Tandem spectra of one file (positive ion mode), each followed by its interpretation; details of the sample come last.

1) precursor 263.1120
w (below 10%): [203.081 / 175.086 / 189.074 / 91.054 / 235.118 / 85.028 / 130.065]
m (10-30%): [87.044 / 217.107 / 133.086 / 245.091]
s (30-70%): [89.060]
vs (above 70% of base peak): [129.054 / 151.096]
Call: Ion formula C11H19O7+; adduct and structure open. (p = 0.95). Observed at 88 s.
Peak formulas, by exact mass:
  87.044 C4H7O2+
  89.060 C4H9O2+
  91.054 C7H7+
  129.054 C6H9O3+
  133.086 C6H13O3+
  151.096 C6H15O4+
  217.107 C10H17O5+
  235.118 C10H19O6+

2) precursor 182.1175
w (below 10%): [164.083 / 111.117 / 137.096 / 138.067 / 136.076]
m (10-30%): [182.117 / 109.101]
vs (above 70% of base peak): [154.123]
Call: Ion formula C10H16NO2+; adduct and structure open. (p = 1.00). Observed at 94 s.
Peak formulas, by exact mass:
  109.101 C8H13+
  111.117 C8H15+
  154.123 C9H16NO+
  182.117 C10H16NO2+ (precursor)

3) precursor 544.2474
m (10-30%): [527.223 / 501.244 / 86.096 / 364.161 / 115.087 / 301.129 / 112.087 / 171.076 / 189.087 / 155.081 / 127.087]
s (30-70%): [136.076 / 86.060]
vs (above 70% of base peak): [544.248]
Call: Likely formula C25H33N7O7 ([M+H]+, ion C25H34N7O7+). Likely class: Polypeptides. (p = 0.98). Observed at 102 s.
Peak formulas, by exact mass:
  86.060 C4H8NO+
  86.096 C5H12N+
  112.087 C5H10N3+
  115.087 C5H11N2O+
  127.087 C6H11N2O+
  136.076 C8H10NO+
  155.081 C7H11N2O2+
  171.076 C7H11N2O3+
  189.087 C7H13N2O4+
  364.161 C16H22N5O5+
  501.244 C24H33N6O6+
  527.223 C25H31N6O7+
  544.248 C25H34N7O7+ (precursor)
Chance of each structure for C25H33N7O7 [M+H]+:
  N=C(N)NCCCC(NC(N)=O)C(=O)NC(Cc1ccc(O)cc1)C(=O)NC(Cc1ccc(O)cc1)C(=O)O (in silico) (0.15)
  none of these (0.85)

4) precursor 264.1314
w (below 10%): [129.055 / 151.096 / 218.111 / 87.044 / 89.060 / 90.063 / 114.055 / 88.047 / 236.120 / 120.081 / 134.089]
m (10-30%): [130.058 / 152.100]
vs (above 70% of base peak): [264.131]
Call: Ion formula C11H19N3NaO3+; adduct and structure open. Likely class: Carboxylic acids and derivatives. Another ion of the same compound would help confirm this. (p = 0.98). Observed at 84 s.
Peak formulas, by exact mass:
  87.044 C4H7O2+
  114.055 C5H8NO2+
  120.081 C8H10N+
  129.055 C6H9O3+
  264.131 C11H19N3NaO3+ (precursor)

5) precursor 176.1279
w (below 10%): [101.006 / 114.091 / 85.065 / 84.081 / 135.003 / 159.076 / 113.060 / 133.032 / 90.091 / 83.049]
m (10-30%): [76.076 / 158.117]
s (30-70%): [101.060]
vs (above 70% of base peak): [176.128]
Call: Likely formula C8H17NO3 ([M+H]+, ion C8H18NO3+). (p = 0.90). Observed at 19 s.
Peak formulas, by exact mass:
  76.076 C3H10NO+
  84.081 C5H10N+
  85.065 C5H9O+
  101.060 C5H9O2+
  114.091 C6H12NO+
  158.117 C8H16NO2+
  176.128 C8H18NO3+ (precursor)

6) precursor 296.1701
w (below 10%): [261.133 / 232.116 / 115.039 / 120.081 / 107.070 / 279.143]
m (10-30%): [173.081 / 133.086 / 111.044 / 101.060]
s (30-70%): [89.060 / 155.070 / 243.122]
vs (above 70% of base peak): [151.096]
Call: Likely formula C12H22O7 ([M+NH4]+, ion C12H26NO7+). (p = 0.99). Observed at 89 s.
Peak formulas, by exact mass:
  89.060 C4H9O2+
  101.060 C5H9O2+
  111.044 C6H7O2+
  115.039 C5H7O3+
  133.086 C6H13O3+
  151.096 C6H15O4+
  155.070 C8H11O3+
  243.122 C12H19O5+
  261.133 C12H21O6+

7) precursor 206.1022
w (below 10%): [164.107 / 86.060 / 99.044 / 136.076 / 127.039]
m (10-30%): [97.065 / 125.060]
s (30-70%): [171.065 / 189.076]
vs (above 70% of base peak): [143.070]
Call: Likely formula C8H12O5 ([M+NH4]+, ion C8H16NO5+). (p = 0.96). Observed at 39 s.
Peak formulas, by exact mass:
  97.065 C6H9O+
  125.060 C7H9O2+
  143.070 C7H11O3+
  171.065 C8H11O4+
  189.076 C8H13O5+

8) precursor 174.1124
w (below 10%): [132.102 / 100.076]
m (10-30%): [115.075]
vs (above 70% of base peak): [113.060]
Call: Ion formula C8H16NO3+; adduct and structure open. (p = 1.00). Observed at 34 s.
Peak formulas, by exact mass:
  113.060 C6H9O2+
  115.075 C6H11O2+

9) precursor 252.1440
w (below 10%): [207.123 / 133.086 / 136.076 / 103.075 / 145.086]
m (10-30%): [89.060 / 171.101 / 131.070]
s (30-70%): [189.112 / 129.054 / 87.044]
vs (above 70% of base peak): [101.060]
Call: Ion formula C10H22NO6+; adduct and structure open. (p = 1.00). Observed at 100 s.
Peak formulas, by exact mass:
  87.044 C4H7O2+
  89.060 C4H9O2+
  101.060 C5H9O2+
  129.054 C6H9O3+
  131.070 C6H11O3+
  133.086 C6H13O3+
  171.101 C9H15O3+
  189.112 C9H17O4+
  207.123 C9H19O5+

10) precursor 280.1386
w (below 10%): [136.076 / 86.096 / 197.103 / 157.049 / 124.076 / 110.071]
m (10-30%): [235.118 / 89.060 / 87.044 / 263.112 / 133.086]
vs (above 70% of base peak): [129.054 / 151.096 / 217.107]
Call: Ion formula probably C11H22NO7+. (p = 0.88). Observed at 89 s.
Peak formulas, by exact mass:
  87.044 C4H7O2+
  89.060 C4H9O2+
  129.054 C6H9O3+
  133.086 C6H13O3+
  151.096 C6H15O4+
  217.107 C10H17O5+
  235.118 C10H19O6+
  263.112 C11H19O7+

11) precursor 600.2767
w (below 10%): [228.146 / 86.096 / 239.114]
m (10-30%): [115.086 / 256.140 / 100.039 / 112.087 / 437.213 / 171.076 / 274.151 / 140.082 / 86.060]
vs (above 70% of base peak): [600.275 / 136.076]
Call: Likely formula C28H37N7O8 ([M+H]+, ion C28H38N7O8+). (p = 0.92). Observed at 108 s.
Peak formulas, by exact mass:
  86.060 C4H8NO+
  86.096 C5H12N+
  100.039 C4H6NO2+
  112.087 C5H10N3+
  115.086 C5H11N2O+
  136.076 C8H10NO+
  140.082 C6H10N3O+
  171.076 C7H11N2O3+
  228.146 C9H18N5O2+
  239.114 C10H15N4O3+
  274.151 C10H20N5O4+
  437.213 C19H29N6O6+
  600.275 C28H38N7O8+ (precursor)
Chance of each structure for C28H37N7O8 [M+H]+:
  CC(=O)NCC(=O)NC(CCCNC(=N)N)C(=O)NC(Cc1ccc(O)cc1)C(=O)NC(Cc1ccc(O)cc1)C(=O)O (in silico) (0.17)
  none of these (0.83)

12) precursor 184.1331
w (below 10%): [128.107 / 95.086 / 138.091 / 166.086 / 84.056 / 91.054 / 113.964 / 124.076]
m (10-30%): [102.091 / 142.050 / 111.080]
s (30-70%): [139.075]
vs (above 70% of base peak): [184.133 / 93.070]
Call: Ion formula C10H18NO2+; adduct and structure open. (p = 0.99). Observed at 38 s.
Peak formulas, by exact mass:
  93.070 C7H9+
  95.086 C7H11+
  102.091 C5H12NO+
  111.080 C7H11O+
  128.107 C7H14NO+
  138.091 C8H12NO+
  139.075 C8H11O2+
  184.133 C10H18NO2+ (precursor)

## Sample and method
Species: Homo sapiens
MS platform: Q Exactive
Method: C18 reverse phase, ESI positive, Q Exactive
Clinical group: no disease reported
Extract: methanol-water (1:1)
Material: tooth powder
Title: phase2 1000 teeth
Accession: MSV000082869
